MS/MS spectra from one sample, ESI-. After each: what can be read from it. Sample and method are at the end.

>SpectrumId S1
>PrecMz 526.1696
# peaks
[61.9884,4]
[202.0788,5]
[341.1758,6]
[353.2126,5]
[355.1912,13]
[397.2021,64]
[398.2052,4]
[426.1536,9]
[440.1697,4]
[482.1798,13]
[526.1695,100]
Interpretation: Unassigned.

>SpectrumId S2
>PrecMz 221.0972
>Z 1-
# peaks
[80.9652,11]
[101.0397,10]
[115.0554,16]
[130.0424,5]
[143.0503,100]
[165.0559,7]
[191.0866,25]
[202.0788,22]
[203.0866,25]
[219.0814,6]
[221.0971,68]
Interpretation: The ion is C16H13O-. Estimated probability 1.00.
Fragment ions: 101.0397 = C8H5-; 115.0554 = C9H7-; 143.0503 = C10H7O- (loss of C6H6); 191.0866 = C15H11- (loss of CH2O); 203.0866 = C16H11- (loss of H2O); 221.0971 = C16H13O- precursor

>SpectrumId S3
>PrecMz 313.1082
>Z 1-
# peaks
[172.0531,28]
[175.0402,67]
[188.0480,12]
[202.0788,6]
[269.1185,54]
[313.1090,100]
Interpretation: Likely formula C18H18O5 ([M-H]-, ion C18H17O5-). Estimated probability 0.95.
Fragment ions: 172.0531 = C11H8O2-•; 175.0402 = C10H7O3-; 188.0480 = C11H8O3-•; 269.1185 = C17H17O3- (loss of CO2); 313.1090 = C18H17O5- precursor
Candidates for C18H18O5 [M-H]-, with the chance of each: CC1CC=CCc2ccc(o2)Cc2cc(O)cc(O)c2C(=O)O1 (in silico), p=8%; Agrimonolide, COc1ccc(CCC2Cc3cc(O)cc(O)c3C(=O)O2)cc1, p=5%; not listed, p=87%

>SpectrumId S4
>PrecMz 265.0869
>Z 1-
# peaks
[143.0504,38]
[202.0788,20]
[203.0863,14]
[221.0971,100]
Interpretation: Likely formula C17H14O3 ([M-H]-, ion C17H13O3-). Estimated probability 0.99.
Fragment ions: 143.0504 = C10H7O-; 203.0863 = C16H11- (loss of CH2O3); 221.0971 = C16H13O- (loss of CO2)

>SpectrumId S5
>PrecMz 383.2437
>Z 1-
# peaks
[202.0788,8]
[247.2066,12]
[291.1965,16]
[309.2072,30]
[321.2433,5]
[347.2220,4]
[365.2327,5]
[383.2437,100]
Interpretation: The ion is C21H35O6-. Estimated probability 0.99.
Fragment ions: 247.2066 = C17H27O-; 291.1965 = C18H27O3- (loss of C3H8O3); 309.2072 = C18H29O4- (loss of C3H6O2); 321.2433 = C20H33O3- (loss of CH2O3); 347.2220 = C21H31O4- (loss of 2 H2O); 365.2327 = C21H33O5- (loss of H2O); 383.2437 = C21H35O6- precursor

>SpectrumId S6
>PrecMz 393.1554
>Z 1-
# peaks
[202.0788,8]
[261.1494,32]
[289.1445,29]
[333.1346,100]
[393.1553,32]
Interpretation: The ion is C20H25O8-. Estimated probability 0.99.
Fragment ions: 261.1494 = C16H21O3-; 289.1445 = C17H21O4-; 333.1346 = C18H21O6- (loss of C2H4O2); 393.1553 = C20H25O8- precursor

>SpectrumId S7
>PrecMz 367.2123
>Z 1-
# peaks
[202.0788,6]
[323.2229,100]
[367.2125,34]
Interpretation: Likely formula C20H32O6 ([M-H]-, ion C20H31O6-). Estimated probability 0.92.
Fragment ions: 323.2229 = C19H31O4- (loss of CO2); 367.2125 = C20H31O6- precursor

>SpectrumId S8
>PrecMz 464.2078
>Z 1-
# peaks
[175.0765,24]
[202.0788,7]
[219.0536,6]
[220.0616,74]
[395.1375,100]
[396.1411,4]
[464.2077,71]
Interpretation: Likely formula C27H31NO6 ([M-H]-, ion C27H30NO6-). Estimated probability 0.81.
Fragment ions: 175.0765 = C11H11O2-; 220.0616 = C11H10NO4-; 395.1375 = C22H21NO6-•; 464.2077 = C27H30NO6- precursor

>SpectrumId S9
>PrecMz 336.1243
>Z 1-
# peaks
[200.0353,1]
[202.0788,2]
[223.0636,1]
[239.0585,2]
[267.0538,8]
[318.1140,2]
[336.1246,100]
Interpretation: Likely formula C20H19NO4 ([M-H]-, ion C20H18NO4-). Estimated probability 0.98.
Fragment ions: 200.0353 = C11H6NO3-; 223.0636 = C14H9NO2-•; 239.0585 = C14H9NO3-•; 267.0538 = C15H9NO4-•; 318.1140 = C20H16NO3- (loss of H2O); 336.1246 = C20H18NO4- precursor

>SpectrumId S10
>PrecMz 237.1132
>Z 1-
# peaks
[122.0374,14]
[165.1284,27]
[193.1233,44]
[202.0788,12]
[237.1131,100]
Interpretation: Likely formula C13H18O4 ([M-H]-, ion C13H17O4-). Estimated probability 0.99.
Fragment ions: 122.0374 = C7H6O2-•; 165.1284 = C11H17O- (loss of C2O3); 193.1233 = C12H17O2- (loss of CO2); 237.1131 = C13H17O4- precursor

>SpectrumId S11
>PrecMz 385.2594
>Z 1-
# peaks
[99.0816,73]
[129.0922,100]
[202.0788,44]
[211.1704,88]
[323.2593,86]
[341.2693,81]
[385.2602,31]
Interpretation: Likely formula C21H38O6 ([M-H]-, ion C21H37O6-). Likely class: Fatty Acyls. Estimated probability 0.98.
Fragment ions: 99.0816 = C6H11O-; 129.0922 = C7H13O2-; 211.1704 = C13H23O2-; 323.2593 = C20H35O3- (loss of CH2O3); 341.2693 = C20H37O4- (loss of CO2); 385.2602 = C21H37O6- precursor

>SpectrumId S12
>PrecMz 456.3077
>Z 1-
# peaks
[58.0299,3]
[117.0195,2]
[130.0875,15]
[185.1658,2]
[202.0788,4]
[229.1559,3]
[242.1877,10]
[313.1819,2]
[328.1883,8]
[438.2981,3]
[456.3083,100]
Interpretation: The ion is C23H42N3O6-. Estimated probability 0.99.
Fragment ions: 58.0299 = C2H4NO-; 117.0195 = C4H5O4-; 130.0875 = C6H12NO2-; 185.1658 = C10H21N2O-; 229.1559 = C11H21N2O3-; 242.1877 = C12H24N3O2-; 313.1819 = C20H25O3-; 328.1883 = C15H26N3O5-; 438.2981 = C23H40N3O5- (loss of H2O); 456.3083 = C23H42N3O6- precursor

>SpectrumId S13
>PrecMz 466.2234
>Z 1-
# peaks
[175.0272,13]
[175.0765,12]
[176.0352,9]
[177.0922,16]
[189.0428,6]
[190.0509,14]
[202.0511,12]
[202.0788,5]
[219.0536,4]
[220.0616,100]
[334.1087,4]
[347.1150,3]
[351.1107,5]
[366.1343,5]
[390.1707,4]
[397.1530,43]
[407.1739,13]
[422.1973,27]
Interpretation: Best ion formula, uncertain: C27H32NO6-. Estimated probability 0.90.
Fragment ions: 175.0272 = C9H5NO3-•; 175.0765 = C11H11O2-; 176.0352 = C9H6NO3-; 177.0922 = C11H13O2-; 190.0509 = C10H8NO3-; 202.0511 = C11H8NO3-; 220.0616 = C11H10NO4-; 366.1343 = C21H20NO5-; 397.1530 = C22H23NO6-•; 407.1739 = C24H25NO5-•; 422.1973 = C25H28NO5- (loss of C2H4O)

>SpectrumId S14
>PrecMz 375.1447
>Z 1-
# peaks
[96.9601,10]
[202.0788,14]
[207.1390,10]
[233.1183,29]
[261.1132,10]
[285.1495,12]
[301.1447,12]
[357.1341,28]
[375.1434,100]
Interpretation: The ion is C20H23O7-. Estimated probability 1.00.
Fragment ions: 207.1390 = C13H19O2-; 233.1183 = C14H17O3-; 261.1132 = C15H17O4-; 285.1495 = C18H21O3- (loss of C2H2O4); 301.1447 = C18H21O4- (loss of C2H2O3); 357.1341 = C20H21O6- (loss of H2O); 375.1434 = C20H23O7- precursor

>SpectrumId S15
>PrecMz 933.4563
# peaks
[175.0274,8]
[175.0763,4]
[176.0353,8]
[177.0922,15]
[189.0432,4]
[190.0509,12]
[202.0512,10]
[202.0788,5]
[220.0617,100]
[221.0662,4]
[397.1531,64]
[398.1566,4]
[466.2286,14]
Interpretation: No confident match or formula.

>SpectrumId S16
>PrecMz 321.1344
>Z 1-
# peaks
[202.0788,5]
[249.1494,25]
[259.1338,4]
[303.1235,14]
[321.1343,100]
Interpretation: Likely formula C17H22O6 ([M-H]-, ion C17H21O6-). Estimated probability 0.98.
Fragment ions: 249.1494 = C15H21O3- (loss of C2O3); 259.1338 = C16H19O3- (loss of CH2O3); 303.1235 = C17H19O5- (loss of H2O); 321.1343 = C17H21O6- precursor

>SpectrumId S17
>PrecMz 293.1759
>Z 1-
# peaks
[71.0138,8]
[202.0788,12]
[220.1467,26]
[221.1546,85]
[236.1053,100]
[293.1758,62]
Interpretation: The ion is C17H25O4-. Estimated probability 1.00.
Fragment ions: 71.0138 = C3H3O2-; 220.1467 = C14H20O2-•; 221.1546 = C14H21O2- (loss of C3H4O2); 236.1053 = C13H16O4-•; 293.1758 = C17H25O4- precursor

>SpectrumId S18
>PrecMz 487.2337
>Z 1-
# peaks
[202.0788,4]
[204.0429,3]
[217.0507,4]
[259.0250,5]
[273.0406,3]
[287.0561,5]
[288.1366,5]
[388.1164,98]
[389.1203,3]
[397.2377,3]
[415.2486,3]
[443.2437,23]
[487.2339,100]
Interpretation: Likely formula C27H36O8 ([M-H]-, ion C27H35O8-). Estimated probability 0.80.
Fragment ions: 217.0507 = C12H9O4-; 259.0250 = C13H7O6-; 287.0561 = C15H11O6-; 388.1164 = C20H20O8-•; 443.2437 = C26H35O6- (loss of CO2); 487.2339 = C27H35O8- precursor

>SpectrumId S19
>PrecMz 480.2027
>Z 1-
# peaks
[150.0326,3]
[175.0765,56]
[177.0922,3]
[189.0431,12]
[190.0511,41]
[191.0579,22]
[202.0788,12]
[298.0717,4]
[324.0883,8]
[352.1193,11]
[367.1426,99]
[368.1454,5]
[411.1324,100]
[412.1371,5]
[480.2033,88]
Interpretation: Likely formula C27H31NO7 ([M-H]-, ion C27H30NO7-). Estimated probability 0.92.
Fragment ions: 175.0765 = C11H11O2-; 189.0431 = C10H7NO3-•; 190.0511 = C10H8NO3-; 191.0579 = C10H9NO3-•; 298.0717 = C16H12NO5-; 324.0883 = C18H14NO5-; 352.1193 = C20H18NO5-; 367.1426 = C21H21NO5-•; 411.1324 = C22H21NO7-•; 480.2033 = C27H30NO7- precursor

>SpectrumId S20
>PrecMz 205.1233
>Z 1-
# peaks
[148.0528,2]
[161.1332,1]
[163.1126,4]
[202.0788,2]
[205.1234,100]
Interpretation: Likely formula C13H18O2 ([M-H]-, ion C13H17O2-). Estimated probability 0.99.
Fragment ions: 148.0528 = C9H8O2-•; 161.1332 = C12H17- (loss of CO2); 163.1126 = C11H15O- (loss of C2H2O); 205.1234 = C13H17O2- precursor
Candidates for C13H18O2 [M-H]-, with the chance of each: 5-[(Z)-hept-1-enyl]benzene-1,3-diol, CCCCCC=Cc1cc(O)cc(O)c1, p=30%; 1-(2-hydroxy-5-pentylphenyl)ethanone, CCCCCc1ccc(O)c(C(C)=O)c1, p=4%; 5-(1-butylcyclopropyl)benzene-1,3-diol, CCCCC1(c2cc(O)cc(O)c2)CC1, p=3%; not listed, p=63%

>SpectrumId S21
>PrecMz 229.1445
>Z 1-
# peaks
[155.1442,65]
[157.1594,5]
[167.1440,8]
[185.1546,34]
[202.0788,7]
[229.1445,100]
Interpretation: The ion is C12H21O4-. Estimated probability 1.00.
Fragment ions: 155.1442 = C10H19O- (loss of C2H2O3); 157.1594 = C10H21O- (loss of C2O3); 167.1440 = C11H19O- (loss of CH2O3); 185.1546 = C11H21O2- (loss of CO2); 229.1445 = C12H21O4- precursor

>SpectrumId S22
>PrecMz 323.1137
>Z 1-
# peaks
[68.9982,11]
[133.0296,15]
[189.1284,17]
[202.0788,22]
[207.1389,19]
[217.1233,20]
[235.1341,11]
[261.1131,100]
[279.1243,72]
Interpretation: Likely formula C16H20O7 ([M-H]-, ion C16H19O7-). Estimated probability 0.94.
Fragment ions: 68.9982 = C3HO2-; 133.0296 = C8H5O2-; 189.1284 = C13H17O-; 207.1389 = C13H19O2-; 217.1233 = C14H17O2-; 235.1341 = C14H19O3- (loss of C2O4); 261.1131 = C15H17O4- (loss of CH2O3); 279.1243 = C15H19O5- (loss of CO2)

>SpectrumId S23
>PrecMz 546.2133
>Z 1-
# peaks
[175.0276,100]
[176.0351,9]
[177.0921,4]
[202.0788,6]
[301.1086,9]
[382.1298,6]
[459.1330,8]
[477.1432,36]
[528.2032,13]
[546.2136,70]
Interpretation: Best formula C31H33NO8 as [M-H]-; not identified further.
Fragment ions: 175.0276 = C9H5NO3-•; 176.0351 = C9H6NO3-; 177.0921 = C11H13O2-; 301.1086 = C17H17O5-; 382.1298 = C21H20NO6-; 477.1432 = C26H23NO8-•; 528.2032 = C31H30NO7- (loss of H2O); 546.2136 = C31H32NO8- precursor

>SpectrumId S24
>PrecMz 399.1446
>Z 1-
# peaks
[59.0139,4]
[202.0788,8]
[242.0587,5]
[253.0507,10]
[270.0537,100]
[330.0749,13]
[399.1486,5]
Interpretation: Best ion formula, uncertain: C22H23O7-. Estimated probability 0.89.
Fragment ions: 253.0507 = C15H9O4-; 270.0537 = C15H10O5-•; 330.0749 = C17H14O7-•; 399.1486 = C22H23O7- precursor

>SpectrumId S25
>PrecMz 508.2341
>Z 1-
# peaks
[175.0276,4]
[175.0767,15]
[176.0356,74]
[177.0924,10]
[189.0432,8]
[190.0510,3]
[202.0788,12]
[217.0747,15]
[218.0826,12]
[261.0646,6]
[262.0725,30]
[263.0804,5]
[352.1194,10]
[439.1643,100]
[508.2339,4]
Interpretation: The ion is C29H34NO7-. Estimated probability 0.95.
Fragment ions: 175.0767 = C11H11O2-; 176.0356 = C9H6NO3-; 177.0924 = C11H13O2-; 217.0747 = C12H11NO3-•; 218.0826 = C12H12NO3-; 262.0725 = C13H12NO5-; 352.1194 = C20H18NO5-; 439.1643 = C24H25NO7-•; 508.2339 = C29H34NO7- precursor
